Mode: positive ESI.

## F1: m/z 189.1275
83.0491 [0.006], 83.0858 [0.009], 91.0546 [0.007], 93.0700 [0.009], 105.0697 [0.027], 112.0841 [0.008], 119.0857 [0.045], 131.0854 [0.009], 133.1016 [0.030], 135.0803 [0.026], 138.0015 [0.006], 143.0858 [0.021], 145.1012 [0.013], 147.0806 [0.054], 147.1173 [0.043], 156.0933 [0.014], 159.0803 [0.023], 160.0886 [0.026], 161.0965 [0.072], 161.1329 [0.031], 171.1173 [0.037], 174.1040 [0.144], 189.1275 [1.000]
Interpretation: Fragments: 161.0965 C11H13O+, 147.0806 C10H11O+, 119.0857 C9H11+. The ion is C13H17O+. Eluted at 9.0 min.

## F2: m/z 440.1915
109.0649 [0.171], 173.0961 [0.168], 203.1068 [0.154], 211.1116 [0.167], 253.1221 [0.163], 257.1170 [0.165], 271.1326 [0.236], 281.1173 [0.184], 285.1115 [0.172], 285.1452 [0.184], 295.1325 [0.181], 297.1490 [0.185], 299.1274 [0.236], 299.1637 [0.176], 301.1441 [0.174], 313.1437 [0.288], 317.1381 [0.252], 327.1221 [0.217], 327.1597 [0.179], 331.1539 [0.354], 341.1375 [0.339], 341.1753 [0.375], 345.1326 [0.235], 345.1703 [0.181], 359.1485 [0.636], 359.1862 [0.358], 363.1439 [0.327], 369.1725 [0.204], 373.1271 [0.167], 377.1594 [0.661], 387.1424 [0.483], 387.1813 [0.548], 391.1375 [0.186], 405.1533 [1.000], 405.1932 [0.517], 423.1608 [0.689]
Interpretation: C21H30NO9+; most likely C21H26O9 as [M+NH4]+. No structure assigned. Eluted at 5.9 min.

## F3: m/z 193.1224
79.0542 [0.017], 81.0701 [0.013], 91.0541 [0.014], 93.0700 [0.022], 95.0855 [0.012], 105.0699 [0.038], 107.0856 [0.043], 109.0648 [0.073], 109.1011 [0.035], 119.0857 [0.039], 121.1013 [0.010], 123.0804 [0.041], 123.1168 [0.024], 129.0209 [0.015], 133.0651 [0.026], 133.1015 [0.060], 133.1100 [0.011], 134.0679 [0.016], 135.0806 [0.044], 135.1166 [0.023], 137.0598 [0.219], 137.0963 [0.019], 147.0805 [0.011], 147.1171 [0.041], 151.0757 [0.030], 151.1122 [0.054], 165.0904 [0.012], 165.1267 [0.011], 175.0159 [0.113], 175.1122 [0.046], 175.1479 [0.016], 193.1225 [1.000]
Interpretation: Fragments: 137.0598 C8H9O2+, 109.0648 C7H9O+. The ion is C12H17O2+. Eluted at 9.3 min.

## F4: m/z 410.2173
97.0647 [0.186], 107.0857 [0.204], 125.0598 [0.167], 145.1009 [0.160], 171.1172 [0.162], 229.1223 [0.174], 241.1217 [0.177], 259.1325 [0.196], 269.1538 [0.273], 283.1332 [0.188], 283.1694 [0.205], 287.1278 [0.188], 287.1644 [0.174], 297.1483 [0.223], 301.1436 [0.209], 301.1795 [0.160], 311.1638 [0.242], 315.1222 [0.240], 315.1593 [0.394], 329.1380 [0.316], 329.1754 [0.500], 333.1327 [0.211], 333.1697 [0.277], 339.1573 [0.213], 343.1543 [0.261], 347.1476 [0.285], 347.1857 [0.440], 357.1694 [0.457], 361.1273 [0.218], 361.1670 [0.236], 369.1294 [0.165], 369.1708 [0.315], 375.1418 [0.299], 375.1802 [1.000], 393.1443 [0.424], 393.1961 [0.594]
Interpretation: C21H32NO7+; most likely C21H28O7 as [M+NH4]+. No structure assigned. Eluted at 7.2 min.

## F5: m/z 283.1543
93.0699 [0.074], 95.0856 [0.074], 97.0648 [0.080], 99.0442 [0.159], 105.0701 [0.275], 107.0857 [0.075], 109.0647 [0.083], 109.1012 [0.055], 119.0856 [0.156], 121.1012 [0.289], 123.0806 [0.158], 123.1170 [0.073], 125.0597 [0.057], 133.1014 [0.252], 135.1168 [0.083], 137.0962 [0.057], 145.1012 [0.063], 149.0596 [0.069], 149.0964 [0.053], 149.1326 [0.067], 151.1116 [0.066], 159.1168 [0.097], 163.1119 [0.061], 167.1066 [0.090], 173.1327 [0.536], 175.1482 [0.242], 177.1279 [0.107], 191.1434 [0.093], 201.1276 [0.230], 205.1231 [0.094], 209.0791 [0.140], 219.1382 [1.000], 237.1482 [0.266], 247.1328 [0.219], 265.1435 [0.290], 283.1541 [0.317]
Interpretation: Fragments: 265.1435 C15H21O4+, 237.1482 C14H21O3+, 219.1382 C14H19O2+, 173.1327 C13H17+, 121.1012 C9H13+, 105.0701 C8H9+. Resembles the [M+H]+ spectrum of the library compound (CC(C(=O)O)=C1CCC2(C)CCC(=O)C(C)C2C1=O, m/z 265.1434); the precursor differs by +H2O. That gives C15H23O5+. Treat the relationship as a lead only. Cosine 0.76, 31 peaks. Eluted at 8.4 min.

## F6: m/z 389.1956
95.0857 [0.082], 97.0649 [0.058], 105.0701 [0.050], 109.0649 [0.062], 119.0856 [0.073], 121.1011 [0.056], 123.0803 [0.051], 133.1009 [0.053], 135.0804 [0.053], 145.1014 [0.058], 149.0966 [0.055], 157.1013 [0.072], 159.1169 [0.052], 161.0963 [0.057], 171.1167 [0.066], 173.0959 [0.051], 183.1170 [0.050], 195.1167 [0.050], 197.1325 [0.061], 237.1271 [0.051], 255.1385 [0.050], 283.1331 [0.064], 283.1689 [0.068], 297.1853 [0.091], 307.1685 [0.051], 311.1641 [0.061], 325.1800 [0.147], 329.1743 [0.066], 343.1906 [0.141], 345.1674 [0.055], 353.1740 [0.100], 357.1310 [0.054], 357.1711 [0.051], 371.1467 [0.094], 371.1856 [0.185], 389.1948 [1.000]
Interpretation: Fragments: 371.1856 C22H27O5+, 353.1740 C22H25O4+, 343.1906 C21H27O4+, 325.1800 C21H25O3+, 297.1853 C20H25O2+, 95.0857 C7H11+. The ion is C22H29O6+. Eluted at 7.9 min.

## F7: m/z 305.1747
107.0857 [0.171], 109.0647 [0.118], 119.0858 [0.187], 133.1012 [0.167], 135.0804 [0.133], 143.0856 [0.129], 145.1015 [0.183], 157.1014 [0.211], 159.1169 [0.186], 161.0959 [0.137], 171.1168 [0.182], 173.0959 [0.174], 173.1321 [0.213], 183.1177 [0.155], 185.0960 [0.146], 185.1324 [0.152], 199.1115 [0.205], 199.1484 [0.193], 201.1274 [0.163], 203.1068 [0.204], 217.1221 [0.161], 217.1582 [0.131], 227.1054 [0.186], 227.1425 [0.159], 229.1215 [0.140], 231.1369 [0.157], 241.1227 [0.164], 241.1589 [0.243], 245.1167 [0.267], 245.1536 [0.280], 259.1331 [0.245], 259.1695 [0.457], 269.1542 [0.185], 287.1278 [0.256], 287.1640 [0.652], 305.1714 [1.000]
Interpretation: Unknown. Eluted at 7.8 min.

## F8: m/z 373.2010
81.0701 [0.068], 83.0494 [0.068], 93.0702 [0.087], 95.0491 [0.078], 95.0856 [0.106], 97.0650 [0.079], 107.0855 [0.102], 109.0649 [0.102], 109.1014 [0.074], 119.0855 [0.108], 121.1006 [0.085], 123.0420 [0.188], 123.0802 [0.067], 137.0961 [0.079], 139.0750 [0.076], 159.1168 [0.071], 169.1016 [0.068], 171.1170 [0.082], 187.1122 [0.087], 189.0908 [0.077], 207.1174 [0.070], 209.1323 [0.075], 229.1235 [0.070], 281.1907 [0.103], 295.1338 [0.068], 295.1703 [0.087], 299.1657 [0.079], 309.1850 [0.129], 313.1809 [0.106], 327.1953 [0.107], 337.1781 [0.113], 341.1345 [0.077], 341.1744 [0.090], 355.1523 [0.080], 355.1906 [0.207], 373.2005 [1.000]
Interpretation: Main product ions: 355.1906 C22H27O4+, 309.1850 C21H25O2+, 119.0855 C9H11+. The ion is C22H29O5+. Eluted at 9.3 min.

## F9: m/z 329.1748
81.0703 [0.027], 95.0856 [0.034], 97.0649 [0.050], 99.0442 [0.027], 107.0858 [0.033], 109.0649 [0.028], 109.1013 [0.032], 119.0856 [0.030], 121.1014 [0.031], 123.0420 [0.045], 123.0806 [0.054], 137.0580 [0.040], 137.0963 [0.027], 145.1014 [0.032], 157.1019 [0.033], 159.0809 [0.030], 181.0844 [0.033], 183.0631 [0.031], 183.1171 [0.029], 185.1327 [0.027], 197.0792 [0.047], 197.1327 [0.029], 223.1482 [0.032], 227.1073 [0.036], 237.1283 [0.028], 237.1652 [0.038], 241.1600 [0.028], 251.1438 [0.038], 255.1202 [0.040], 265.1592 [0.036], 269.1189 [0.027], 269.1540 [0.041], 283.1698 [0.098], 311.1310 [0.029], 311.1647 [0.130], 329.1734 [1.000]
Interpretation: Assigned ions: 311.1647 C20H23O3+, 283.1698 C19H23O2+. The ion is C20H25O4+. Eluted at 8.9 min.

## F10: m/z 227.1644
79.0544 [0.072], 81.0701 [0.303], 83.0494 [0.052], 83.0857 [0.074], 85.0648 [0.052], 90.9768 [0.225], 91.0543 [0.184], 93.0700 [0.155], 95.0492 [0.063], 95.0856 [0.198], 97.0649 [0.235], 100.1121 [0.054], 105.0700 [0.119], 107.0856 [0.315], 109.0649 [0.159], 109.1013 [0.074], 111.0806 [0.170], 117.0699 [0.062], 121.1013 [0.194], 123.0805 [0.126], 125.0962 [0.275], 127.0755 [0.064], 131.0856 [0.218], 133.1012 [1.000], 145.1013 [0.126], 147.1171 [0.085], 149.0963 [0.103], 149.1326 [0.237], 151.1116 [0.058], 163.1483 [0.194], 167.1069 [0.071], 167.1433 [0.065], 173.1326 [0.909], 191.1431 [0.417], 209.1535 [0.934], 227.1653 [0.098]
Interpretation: Fragments: 209.1535 C13H21O2+, 133.1012 C10H13+. The ion is C13H23O3+. Eluted at 8.2 min.

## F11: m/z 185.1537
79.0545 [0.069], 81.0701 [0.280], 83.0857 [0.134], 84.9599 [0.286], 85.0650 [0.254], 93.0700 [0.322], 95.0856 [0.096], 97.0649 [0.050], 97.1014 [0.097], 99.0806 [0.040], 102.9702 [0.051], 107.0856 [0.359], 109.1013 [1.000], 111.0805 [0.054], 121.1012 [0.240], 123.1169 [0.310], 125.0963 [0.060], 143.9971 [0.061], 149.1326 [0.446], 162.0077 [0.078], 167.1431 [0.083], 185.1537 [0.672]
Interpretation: Fragments: 149.1326 C11H17+, 109.1013 C8H13+, 107.0856 C8H11+. C11H21O2+; most likely C11H20O2 as [M+H]+. No structure assigned. Eluted at 7.6 min.

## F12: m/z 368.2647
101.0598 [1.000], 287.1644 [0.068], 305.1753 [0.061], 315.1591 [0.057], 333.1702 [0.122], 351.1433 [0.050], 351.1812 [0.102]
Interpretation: C17H38NO7+; most likely C17H34O7 as [M+NH4]+. No structure assigned. Eluted at 7.2 min.

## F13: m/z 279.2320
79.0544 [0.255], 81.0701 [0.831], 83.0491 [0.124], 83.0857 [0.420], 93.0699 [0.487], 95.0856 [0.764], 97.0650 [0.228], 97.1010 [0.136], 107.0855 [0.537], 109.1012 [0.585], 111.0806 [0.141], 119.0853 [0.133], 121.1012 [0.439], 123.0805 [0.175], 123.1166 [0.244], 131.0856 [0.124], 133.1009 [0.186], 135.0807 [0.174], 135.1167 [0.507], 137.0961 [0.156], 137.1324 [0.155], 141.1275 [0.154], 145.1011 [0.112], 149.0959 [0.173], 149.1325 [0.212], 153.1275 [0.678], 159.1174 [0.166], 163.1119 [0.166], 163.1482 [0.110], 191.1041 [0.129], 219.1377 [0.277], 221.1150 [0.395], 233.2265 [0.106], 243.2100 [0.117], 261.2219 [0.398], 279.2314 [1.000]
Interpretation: Main product ions: 153.1275 C10H17O+, 109.1012 C8H13+, 95.0856 C7H11+, 81.0701 C6H9+. The ion is C18H31O2+. Eluted at 10.3 min.

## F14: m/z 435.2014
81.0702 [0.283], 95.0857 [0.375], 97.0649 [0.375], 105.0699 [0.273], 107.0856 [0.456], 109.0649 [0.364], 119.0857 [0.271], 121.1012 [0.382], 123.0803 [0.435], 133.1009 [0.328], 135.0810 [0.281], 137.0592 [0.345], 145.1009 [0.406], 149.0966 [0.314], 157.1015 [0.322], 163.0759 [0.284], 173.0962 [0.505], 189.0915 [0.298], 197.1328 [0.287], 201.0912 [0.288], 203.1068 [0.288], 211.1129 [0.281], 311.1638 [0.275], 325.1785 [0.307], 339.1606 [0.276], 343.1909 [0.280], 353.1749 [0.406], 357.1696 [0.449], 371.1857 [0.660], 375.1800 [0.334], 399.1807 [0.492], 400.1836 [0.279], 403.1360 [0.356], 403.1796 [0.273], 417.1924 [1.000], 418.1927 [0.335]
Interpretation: Main product ions: 417.1924 C23H29O7+, 399.1807 C23H27O6+, 371.1857 C22H27O5+, 357.1696 C21H25O5+, 173.0962 C12H13O+, 107.0856 C8H11+. C23H31O8+; most likely C23H30O8 as [M+H]+. No structure assigned. Eluted at 7.5 min.

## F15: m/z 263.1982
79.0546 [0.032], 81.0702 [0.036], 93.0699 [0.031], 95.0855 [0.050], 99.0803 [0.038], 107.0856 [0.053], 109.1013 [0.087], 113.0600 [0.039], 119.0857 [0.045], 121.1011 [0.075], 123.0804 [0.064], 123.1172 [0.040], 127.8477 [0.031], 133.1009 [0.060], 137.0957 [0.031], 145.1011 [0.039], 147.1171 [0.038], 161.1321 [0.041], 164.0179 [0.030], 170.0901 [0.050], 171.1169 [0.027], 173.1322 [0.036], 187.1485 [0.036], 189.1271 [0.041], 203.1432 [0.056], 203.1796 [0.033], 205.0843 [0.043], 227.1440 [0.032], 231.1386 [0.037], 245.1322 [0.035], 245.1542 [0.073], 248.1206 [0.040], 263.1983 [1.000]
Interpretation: C15H28NaO2+; most likely C15H28O2 as [M+Na]+. No structure assigned. This ion alone may not settle the call. Eluted at 10.3 min.

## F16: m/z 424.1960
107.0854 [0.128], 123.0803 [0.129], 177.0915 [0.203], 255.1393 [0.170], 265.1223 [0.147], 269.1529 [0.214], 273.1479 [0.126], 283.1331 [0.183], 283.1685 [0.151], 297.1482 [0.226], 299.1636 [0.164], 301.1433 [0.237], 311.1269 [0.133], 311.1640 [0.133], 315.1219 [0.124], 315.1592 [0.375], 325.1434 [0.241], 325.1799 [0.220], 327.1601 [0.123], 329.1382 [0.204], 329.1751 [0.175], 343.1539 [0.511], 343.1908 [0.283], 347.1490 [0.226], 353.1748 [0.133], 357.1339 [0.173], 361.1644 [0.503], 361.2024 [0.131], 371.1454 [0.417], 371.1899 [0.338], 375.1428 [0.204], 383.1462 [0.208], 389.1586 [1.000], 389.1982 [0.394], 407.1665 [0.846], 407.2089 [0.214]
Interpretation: Fragment formulas: 389.1586 C21H25O7+, 361.1644 C20H25O6+, 343.1539 C20H23O5+, 315.1592 C19H23O4+. C21H30NO8+; most likely C21H26O8 as [M+NH4]+. No structure assigned. Eluted at 6.5 min.

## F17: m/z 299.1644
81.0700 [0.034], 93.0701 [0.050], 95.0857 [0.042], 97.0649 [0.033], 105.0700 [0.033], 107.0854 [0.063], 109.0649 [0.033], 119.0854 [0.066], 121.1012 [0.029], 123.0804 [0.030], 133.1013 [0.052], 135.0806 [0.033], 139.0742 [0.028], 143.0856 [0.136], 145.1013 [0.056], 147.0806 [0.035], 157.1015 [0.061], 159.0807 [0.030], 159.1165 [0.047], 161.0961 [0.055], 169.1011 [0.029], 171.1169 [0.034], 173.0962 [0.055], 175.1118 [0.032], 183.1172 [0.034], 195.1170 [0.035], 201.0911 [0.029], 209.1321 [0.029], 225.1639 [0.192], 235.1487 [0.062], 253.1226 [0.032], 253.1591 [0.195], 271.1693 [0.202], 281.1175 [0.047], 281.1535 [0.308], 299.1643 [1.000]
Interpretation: Fragment formulas: 281.1535 C19H21O2+, 271.1693 C18H23O2+, 253.1591 C18H21O+, 225.1639 C17H21+. The ion is C19H23O3+. Eluted at 8.4 min.

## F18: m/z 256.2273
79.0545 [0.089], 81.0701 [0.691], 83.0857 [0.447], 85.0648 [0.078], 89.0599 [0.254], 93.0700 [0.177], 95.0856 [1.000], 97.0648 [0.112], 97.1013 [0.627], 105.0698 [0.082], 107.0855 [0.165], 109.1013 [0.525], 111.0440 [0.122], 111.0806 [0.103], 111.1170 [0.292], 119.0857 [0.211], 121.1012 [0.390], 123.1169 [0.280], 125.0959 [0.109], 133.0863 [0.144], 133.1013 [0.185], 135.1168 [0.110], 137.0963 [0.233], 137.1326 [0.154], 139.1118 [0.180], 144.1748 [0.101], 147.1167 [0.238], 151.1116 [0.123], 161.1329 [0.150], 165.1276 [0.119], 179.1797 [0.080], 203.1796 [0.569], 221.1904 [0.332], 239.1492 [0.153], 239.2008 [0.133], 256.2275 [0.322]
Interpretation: Assigned ions: 203.1796 C15H23+, 109.1013 C8H13+, 97.1013 C7H13+, 95.0856 C7H11+, 83.0857 C6H11+, 81.0701 C6H9+. The ion is C15H30NO2+. Eluted at 9.6 min.

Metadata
Source given for the study: environmental samples
Acquired on: Q Exactive
Study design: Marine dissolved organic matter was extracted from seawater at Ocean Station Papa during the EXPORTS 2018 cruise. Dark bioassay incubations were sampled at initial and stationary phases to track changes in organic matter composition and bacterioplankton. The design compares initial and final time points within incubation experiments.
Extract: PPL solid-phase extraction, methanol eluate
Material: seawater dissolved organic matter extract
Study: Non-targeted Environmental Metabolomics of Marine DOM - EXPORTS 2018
